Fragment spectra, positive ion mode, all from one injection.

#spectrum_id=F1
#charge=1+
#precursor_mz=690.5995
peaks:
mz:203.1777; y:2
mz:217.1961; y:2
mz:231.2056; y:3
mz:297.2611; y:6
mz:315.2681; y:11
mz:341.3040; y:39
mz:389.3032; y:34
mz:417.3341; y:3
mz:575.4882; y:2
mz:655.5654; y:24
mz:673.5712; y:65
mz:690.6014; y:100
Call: Fragments are those of a diacylglycerol. Mass fits DG 18:0_22:4, C43H76O5, as [M+NH4]+. Observed at 503 s.
Assigned peaks: 315.2681 C22H35O+ | 341.3040 C21H41O3+ | 389.3032 C25H41O3+ | 417.3341 C27H45O3+ | 655.5654 C43H75O4+ (loss of H2O + NH3) | 690.6014 precursor

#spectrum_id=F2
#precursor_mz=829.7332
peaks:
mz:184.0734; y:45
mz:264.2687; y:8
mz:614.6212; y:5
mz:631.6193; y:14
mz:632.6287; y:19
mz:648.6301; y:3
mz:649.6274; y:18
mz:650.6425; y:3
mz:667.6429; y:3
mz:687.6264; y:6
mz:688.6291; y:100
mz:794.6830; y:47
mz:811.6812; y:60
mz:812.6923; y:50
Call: No confident match or formula. Observed at 506 s.

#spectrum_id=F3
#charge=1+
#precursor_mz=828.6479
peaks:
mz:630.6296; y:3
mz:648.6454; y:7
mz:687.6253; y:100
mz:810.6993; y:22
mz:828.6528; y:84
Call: [M+H]+ of PE 42:2, C47H90NO8P (rule-based lipid annotation). Observed at 514 s.
Assigned peaks: 648.6454 C46H82N+ (loss of CH9O8P) | 687.6253 C45H83O4+ (loss of C2H8NO4P) | 828.6528 precursor

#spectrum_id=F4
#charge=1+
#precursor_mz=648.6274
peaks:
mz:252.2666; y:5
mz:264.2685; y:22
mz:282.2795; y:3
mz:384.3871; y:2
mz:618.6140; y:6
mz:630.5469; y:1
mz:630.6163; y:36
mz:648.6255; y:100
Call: ceramide; Cer 18:1;O2/24:1; C42H81NO3; [M+H]+. Observed at 498 s.
Assigned peaks: 264.2685 C18H34N+ | 282.2795 C18H36NO+ | 630.6163 C42H80NO2+ (loss of H2O) | 648.6255 precursor

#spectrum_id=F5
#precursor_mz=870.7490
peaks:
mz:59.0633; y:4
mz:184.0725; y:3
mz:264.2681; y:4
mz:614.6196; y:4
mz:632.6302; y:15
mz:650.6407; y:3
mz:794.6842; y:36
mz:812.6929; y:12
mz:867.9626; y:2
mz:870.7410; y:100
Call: No annotation. Observed at 504 s.

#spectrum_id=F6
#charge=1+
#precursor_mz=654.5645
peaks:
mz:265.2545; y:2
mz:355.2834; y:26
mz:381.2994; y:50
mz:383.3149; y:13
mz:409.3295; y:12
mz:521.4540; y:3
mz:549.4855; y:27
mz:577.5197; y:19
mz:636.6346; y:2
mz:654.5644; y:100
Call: [M+NH4]+ of TG 36:1, C39H72O6 (rule-based lipid annotation). Observed at 503 s.
Assigned peaks: 355.2834 C21H39O4+ | 381.2994 C23H41O4+ | 383.3149 C23H43O4+ | 409.3295 C25H45O4+ | 521.4540 C33H61O4+ (loss of C6H15NO2) | 549.4855 C35H65O4+ (loss of C4H11NO2) | 577.5197 C37H69O4+ (loss of C2H7NO2) | 654.5644 precursor

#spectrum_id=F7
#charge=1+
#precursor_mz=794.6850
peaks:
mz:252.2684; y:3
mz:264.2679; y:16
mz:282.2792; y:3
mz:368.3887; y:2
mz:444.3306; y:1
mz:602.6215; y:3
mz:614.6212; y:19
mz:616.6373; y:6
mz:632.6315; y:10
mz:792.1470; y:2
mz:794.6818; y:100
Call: Likely formula C48H93NO8 ([M+H-H2O]+, ion C48H92NO7+). Likely class: Sphingolipids. Observed at 504 s.
Assigned peaks: 252.2684 C17H34N+ | 264.2679 C18H34N+ | 282.2792 C18H36NO+ | 368.3887 C24H50NO+ | 444.3306 C24H46NO6+ | 602.6215 C41H80NO+ (loss of C7H12O6) | 614.6212 C42H80NO+ (loss of C6H12O6) | 616.6373 C42H82NO+ (loss of C6H10O6) | 632.6315 C42H82NO2+ (loss of C6H10O5) | 794.6818 precursor

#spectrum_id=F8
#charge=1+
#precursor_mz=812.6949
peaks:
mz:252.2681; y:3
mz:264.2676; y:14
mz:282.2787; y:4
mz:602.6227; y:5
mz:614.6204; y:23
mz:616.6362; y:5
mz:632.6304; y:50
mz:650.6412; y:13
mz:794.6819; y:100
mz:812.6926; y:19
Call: Ion formula C48H94NO8+; adduct and structure open. Likely class: Sphingolipids. Observed at 506 s.
Assigned peaks: 264.2676 C18H34N+ | 282.2787 C18H36NO+ | 602.6227 C41H80NO+ | 614.6204 C42H80NO+ (loss of C6H14O7) | 616.6362 C42H82NO+ (loss of C6H12O7) | 632.6304 C42H82NO2+ (loss of C6H12O6) | 650.6412 C42H84NO3+ (loss of C6H10O5) | 794.6819 C48H92NO7+ (loss of H2O) | 812.6926 precursor

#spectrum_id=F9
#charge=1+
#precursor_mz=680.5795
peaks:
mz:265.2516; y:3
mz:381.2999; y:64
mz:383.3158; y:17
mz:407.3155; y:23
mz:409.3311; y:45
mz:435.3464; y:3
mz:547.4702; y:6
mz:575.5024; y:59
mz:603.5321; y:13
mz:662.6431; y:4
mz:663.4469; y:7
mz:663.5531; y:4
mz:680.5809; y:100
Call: [M+NH4]+ of TG 38:2, C41H74O6 (rule-based lipid annotation). Observed at 508 s.
Assigned peaks: 265.2516 C18H33O+ | 381.2999 C23H41O4+ | 383.3158 C23H43O4+ | 407.3155 C25H43O4+ | 409.3311 C25H45O4+ | 435.3464 C27H47O4+ | 547.4702 C35H63O4+ (loss of C6H15NO2) | 575.5024 C37H67O4+ (loss of C4H11NO2) | 603.5321 C39H71O4+ (loss of C2H7NO2) | 663.5531 C41H75O6+ (loss of NH3) | 680.5809 precursor

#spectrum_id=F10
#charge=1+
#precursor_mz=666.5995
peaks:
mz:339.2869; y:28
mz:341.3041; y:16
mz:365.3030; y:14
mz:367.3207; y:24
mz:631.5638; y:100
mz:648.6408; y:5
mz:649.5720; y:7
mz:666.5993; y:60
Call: DG 38:2, C41H76O5, [M+NH4]+; diacylglycerol by its class-specific fragments. Observed at 513 s.
Assigned peaks: 341.3041 C21H41O3+ | 365.3030 C23H41O3+ | 367.3207 C23H43O3+ | 631.5638 C41H75O4+ (loss of H2O + NH3) | 666.5993 precursor

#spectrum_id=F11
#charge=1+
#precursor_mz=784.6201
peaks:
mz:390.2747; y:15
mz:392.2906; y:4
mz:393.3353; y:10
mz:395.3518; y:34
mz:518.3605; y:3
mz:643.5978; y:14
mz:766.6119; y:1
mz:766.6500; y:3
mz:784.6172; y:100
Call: Likely formula C45H86NO7P ([M+H]+, ion C45H87NO7P+). Likely class: Glycerophospholipids. Observed at 504 s.
Assigned peaks: 390.2747 C20H41NO4P+ | 392.2906 C20H43NO4P+ | 393.3353 C25H45O3+ | 395.3518 C25H47O3+ | 518.3605 C27H53NO6P+ | 766.6119 C45H85NO6P+ (loss of H2O) | 784.6172 precursor

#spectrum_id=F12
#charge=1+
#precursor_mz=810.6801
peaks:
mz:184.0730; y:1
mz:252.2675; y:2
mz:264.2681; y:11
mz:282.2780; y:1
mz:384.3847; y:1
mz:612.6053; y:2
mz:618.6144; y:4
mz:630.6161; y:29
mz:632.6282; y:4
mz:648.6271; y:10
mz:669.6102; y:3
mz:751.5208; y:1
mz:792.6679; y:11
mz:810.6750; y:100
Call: hexosylceramide; HexCer 18:1;O2/24:1; C48H91NO8; [M+H]+. Observed at 499 s.
Assigned peaks: 252.2675 C17H34N+ | 264.2681 C18H34N+ | 282.2780 C18H36NO+ | 384.3847 C24H50NO2+ | 612.6053 C42H78NO+ (loss of C6H14O7) | 618.6144 C41H80NO2+ (loss of C7H12O6) | 630.6161 C42H80NO2+ (loss of C6H12O6) | 632.6282 C46H80+• | 648.6271 C42H82NO3+ (loss of C6H10O5) | 792.6679 C48H90NO7+ (loss of H2O) | 810.6750 precursor

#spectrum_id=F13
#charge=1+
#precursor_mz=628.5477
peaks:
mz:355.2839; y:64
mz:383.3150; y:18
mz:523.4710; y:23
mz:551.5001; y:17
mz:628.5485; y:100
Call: Likely formula C37H70O6 ([M+NH4]+, ion C37H74NO6+). Likely class: Glycerolipids. Observed at 503 s.
Assigned peaks: 355.2839 C21H39O4+ | 383.3150 C23H43O4+ | 523.4710 C33H63O4+ (loss of C4H11NO2) | 551.5001 C35H67O4+ (loss of C2H7NO2) | 628.5485 precursor

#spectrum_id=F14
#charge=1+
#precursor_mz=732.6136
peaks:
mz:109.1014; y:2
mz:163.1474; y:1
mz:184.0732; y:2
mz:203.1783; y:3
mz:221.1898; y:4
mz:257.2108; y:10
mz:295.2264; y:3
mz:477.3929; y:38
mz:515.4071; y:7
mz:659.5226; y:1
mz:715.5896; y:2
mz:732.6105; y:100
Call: triacylglycerol; TG 42:4; C45H78O6; [M+NH4]+. Observed at 513 s.
Assigned peaks: 109.1014 C8H13+ | 203.1783 C15H23+ | 221.1898 C15H25O+ | 257.2108 C15H29O3+ | 295.2264 C18H31O3+ | 477.3929 C30H53O4+ | 515.4071 C33H55O4+ | 715.5896 C45H79O6+ (loss of NH3) | 732.6105 precursor

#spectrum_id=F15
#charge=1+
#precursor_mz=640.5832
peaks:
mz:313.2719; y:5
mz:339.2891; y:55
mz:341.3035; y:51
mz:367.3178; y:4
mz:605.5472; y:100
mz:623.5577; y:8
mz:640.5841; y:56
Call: DG 18:0_18:1, C39H74O5, [M+NH4]+; diacylglycerol by its class-specific fragments. Observed at 505 s.
Assigned peaks: 313.2719 C19H37O3+ | 339.2891 C21H39O3+ | 341.3035 C21H41O3+ | 605.5472 C39H73O4+ (loss of H2O + NH3) | 623.5577 C39H75O5+ (loss of NH3) | 640.5841 precursor

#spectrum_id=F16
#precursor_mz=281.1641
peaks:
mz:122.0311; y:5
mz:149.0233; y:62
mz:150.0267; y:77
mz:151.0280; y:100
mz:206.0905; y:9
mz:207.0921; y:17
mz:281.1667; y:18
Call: Not annotated. Observed at 497 s.

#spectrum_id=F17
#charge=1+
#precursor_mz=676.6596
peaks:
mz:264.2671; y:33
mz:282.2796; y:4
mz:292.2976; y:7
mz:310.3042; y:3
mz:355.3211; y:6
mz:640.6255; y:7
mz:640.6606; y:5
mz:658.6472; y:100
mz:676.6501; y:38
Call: Level 3: Cer 18:1;O2/26:1 | C44H85NO3 | [M+H]+. Observed at 503 s.
Assigned peaks: 264.2671 C18H34N+ | 355.3211 C22H43O3+ | 658.6472 C44H84NO2+ (loss of H2O)

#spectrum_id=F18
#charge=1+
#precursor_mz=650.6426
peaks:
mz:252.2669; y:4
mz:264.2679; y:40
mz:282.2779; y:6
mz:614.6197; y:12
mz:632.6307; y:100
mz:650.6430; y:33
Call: Level 3: Cer 18:1;O2/24:0 | C42H83NO3 | [M+H]+. Observed at 505 s.
Assigned peaks: 252.2669 C17H34N+ | 264.2679 C18H34N+ | 282.2779 C18H36NO+ | 614.6197 C42H80NO+ (loss of 2 H2O) | 632.6307 C42H82NO2+ (loss of H2O) | 650.6430 precursor

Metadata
Sample origin: Mus musculus
Study design: Male C57BL6 mice were fed control or high-fat diet, some given streptozotocin, and some switched back from high-fat to control chow (diet reversal). Plasma, sciatic nerve and dorsal root ganglia were collected at 16 or 24 weeks of age to study effects on neuropathy by lipidomics.
Treatment: high-fat diet
Time: 24 weeks of age
Material: sciatic nerve
Strain: C57BL/6
Study: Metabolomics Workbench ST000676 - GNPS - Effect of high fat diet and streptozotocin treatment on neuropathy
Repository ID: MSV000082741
